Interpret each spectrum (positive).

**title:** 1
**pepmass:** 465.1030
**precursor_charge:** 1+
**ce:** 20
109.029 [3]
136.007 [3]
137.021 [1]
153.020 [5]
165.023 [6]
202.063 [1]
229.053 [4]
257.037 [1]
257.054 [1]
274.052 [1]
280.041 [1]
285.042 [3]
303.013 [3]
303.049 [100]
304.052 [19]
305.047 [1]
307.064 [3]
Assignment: The ion is C21H21O12+. Class: Flavonoids. Estimated probability 1.00. RT = 0.3 min.
Annotated peaks: 153.020: C7H5O4+; 303.049: C15H11O7+

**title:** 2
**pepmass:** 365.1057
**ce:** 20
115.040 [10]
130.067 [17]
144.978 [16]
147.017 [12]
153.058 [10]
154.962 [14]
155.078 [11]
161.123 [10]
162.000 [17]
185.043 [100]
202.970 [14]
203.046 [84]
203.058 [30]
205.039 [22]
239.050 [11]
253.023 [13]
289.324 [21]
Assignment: Not annotated. RT = 0.3 min

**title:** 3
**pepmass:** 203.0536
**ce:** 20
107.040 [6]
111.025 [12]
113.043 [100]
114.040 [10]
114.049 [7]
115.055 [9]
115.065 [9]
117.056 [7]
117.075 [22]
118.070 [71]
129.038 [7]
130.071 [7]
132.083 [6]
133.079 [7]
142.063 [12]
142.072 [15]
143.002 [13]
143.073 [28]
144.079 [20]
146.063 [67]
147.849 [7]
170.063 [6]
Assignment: Unassigned. RT = 0.3 min

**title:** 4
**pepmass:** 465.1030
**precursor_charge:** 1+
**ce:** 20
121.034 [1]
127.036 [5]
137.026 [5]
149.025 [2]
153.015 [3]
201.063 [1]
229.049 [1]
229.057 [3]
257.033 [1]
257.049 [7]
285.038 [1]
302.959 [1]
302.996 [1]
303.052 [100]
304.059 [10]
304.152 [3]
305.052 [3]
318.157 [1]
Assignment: The ion is C21H21O12+. Estimated probability 1.00. RT = 0.3 min.
Annotated peaks: 257.049: C7H13O10+; 303.052: C15H11O7+

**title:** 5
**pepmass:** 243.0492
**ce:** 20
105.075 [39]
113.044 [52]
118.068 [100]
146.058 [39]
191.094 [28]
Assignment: Unassigned. RT = 0.3 min

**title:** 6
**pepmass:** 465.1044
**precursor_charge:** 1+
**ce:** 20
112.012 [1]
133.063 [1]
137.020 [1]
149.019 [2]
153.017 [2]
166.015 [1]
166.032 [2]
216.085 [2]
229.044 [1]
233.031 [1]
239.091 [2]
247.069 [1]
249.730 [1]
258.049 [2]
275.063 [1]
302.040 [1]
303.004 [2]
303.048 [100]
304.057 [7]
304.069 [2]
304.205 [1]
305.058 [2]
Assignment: The ion is C21H21O12+. Estimated probability 1.00. RT = 0.4 min.
Annotated peaks: 303.048: C15H11O7+

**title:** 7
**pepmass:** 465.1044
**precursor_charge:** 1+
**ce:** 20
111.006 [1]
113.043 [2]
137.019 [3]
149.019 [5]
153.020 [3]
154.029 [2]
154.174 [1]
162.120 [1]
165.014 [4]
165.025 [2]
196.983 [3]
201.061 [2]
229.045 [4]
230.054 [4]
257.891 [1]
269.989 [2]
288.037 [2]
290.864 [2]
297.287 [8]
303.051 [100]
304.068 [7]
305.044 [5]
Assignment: The ion is C21H21O12+. Class: Flavonoids. Estimated probability 0.99. RT = 0.4 min.
Annotated peaks: 303.051: C15H11O7+

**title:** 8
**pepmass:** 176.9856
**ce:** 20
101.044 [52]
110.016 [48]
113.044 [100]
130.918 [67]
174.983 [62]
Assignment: No confident match or formula. RT = 0.5 min

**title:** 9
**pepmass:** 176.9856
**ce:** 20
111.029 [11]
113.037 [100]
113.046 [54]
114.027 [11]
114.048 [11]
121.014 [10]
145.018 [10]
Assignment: No confident match or formula. RT = 0.5 min

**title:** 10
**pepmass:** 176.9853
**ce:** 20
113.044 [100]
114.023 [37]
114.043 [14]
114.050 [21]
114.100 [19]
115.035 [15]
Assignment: Unknown. RT = 0.5 min

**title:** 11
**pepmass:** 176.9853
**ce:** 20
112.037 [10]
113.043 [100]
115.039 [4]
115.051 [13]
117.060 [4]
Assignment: Unassigned. RT = 0.5 min

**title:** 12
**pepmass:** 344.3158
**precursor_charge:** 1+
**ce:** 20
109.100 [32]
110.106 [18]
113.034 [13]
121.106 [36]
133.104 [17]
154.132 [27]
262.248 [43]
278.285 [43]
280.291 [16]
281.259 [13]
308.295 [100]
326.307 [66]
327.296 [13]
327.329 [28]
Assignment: The ion is C20H42NO3+. Estimated probability 0.91. RT = 1.6 min.
Annotated peaks: 109.100: C8H13+; 278.285: C19H36N+ loss of CH6O3; 308.295: C20H38NO+ loss of 2 H2O; 326.307: C20H40NO2+ loss of H2O

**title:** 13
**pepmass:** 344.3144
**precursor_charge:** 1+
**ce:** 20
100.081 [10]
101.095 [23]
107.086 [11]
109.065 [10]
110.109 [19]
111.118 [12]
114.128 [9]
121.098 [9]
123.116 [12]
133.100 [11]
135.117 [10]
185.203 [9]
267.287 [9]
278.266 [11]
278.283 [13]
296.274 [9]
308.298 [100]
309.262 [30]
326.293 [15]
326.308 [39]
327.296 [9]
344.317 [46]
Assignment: The ion is C20H42NO3+. Estimated probability 0.94. RT = 1.7 min.
Annotated peaks: 101.095: C6H13O+; 107.086: C8H11+; 109.065: C7H9O+; 111.118: C8H15+; 114.128: C7H16N+; 123.116: C9H15+; 133.100: C10H13+; 135.117: C10H15+; 278.283: C19H36N+ loss of CH6O3; 308.298: C20H38NO+ loss of 2 H2O; 326.308: C20H40NO2+ loss of H2O; 344.317: C20H42NO3+ precursor

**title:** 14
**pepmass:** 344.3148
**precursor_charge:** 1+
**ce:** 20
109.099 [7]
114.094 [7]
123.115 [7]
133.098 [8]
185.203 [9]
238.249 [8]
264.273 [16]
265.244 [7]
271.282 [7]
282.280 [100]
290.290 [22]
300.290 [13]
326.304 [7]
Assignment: The ion is C20H42NO3+. Estimated probability 0.94. RT = 1.9 min.
Annotated peaks: 123.115: C9H15+; 282.280: C18H36NO+ loss of C2H6O2; 300.290: C18H38NO2+ loss of C2H4O; 326.304: C20H40NO2+ loss of H2O

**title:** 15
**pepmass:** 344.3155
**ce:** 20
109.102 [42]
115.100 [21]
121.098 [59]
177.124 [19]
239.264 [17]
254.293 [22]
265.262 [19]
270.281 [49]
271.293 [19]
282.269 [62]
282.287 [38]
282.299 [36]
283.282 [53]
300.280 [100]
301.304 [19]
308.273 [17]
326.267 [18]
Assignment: Unknown. RT = 1.9 min

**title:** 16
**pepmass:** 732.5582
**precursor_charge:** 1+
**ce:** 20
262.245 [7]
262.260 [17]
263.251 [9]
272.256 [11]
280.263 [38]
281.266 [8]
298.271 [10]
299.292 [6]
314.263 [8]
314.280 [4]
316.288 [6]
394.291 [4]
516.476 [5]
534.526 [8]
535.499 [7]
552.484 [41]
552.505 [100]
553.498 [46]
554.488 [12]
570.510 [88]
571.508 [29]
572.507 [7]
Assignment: Likely formula C40H77NO10 ([M+H]+, ion C40H78NO10+). Class: Sphingolipids. Estimated probability 0.91. RT = 3.6 min.
Annotated peaks: 272.256: C16H34NO2+; 280.263: C18H34NO+; 298.271: C18H36NO2+; 299.292: C19H39O2+; 534.526: C35H68NO2+; 552.484: C37H62NO2+; 552.505: C34H66NO4+; 553.498: C38H65O2+; 570.510: C34H68NO5+; 571.508: C38H67O3+; 572.507: C37H66NO3+

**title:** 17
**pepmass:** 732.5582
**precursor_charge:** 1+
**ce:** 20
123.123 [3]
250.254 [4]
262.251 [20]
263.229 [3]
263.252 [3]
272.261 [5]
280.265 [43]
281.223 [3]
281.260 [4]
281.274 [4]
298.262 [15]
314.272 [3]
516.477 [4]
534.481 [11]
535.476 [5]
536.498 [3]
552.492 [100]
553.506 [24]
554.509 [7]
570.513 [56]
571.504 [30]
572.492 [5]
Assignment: Likely formula C40H77NO10 ([M+H]+, ion C40H78NO10+). Estimated probability 0.94. RT = 3.6 min.
Annotated peaks: 250.254: C17H32N+; 262.251: C18H32N+; 272.261: C16H34NO2+; 280.265: C18H34NO+; 535.476: C34H63O4+; 570.513: C34H68NO5+; 571.504: C38H67O3+; 572.492: C33H66NO6+

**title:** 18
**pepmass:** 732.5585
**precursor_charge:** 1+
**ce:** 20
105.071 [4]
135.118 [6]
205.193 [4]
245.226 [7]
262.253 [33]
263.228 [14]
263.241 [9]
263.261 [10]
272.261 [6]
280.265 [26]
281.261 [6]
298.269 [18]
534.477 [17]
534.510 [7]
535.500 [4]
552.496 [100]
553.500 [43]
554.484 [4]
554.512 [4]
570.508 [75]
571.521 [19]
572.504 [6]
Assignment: Likely formula C40H77NO10 ([M+H]+, ion C40H78NO10+). Estimated probability 0.93. RT = 3.6 min.
Annotated peaks: 105.071: C8H9+; 135.118: C10H15+; 245.226: C18H29+; 262.253: C18H32N+; 272.261: C16H34NO2+; 280.265: C18H34NO+; 534.477: C30H64NO6+; 552.496: C34H66NO4+; 554.512: C34H68NO4+; 570.508: C34H68NO5+; 572.504: C37H66NO3+

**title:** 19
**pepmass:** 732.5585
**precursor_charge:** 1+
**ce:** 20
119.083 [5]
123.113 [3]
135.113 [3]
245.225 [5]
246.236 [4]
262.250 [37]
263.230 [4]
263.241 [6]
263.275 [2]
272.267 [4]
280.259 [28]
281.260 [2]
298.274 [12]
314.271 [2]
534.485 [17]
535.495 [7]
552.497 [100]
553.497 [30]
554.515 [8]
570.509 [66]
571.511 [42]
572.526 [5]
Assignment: Likely formula C40H77NO10 ([M+H]+, ion C40H78NO10+). Class: Sphingolipids. Estimated probability 0.98. RT = 3.6 min.
Annotated peaks: 245.225: C18H29+; 298.274: C18H36NO2+; 534.485: C34H64NO3+; 552.497: C34H66NO4+; 553.497: C38H65O2+; 554.515: C34H68NO4+; 570.509: C34H68NO5+; 571.511: C38H67O3+; 572.526: C34H70NO5+

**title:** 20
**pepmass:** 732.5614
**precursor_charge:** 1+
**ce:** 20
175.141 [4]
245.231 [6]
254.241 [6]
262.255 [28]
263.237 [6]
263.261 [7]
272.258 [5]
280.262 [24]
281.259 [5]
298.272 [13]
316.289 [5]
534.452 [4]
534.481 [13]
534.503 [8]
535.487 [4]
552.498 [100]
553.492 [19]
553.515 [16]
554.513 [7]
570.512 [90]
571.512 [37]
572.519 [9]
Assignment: Likely formula C40H77NO10 ([M+H]+, ion C40H78NO10+). Class: Sphingolipids. Estimated probability 0.94. RT = 3.7 min.
Annotated peaks: 262.255: C18H32N+; 263.237: C18H31O+; 272.258: C16H34NO2+; 280.262: C18H34NO+; 298.272: C18H36NO2+; 534.503: C38H64N+; 552.498: C34H66NO4+; 553.492: C38H65O2+; 553.515: C35H69O4+; 554.513: C34H68NO4+; 570.512: C34H68NO5+; 571.512: C38H67O3+

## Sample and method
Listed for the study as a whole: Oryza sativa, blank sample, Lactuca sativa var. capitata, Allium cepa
Acquired on: Waters Xevo G2 Q-Tof
Run details: tissue: bulb; organism: Allium cepa
Project: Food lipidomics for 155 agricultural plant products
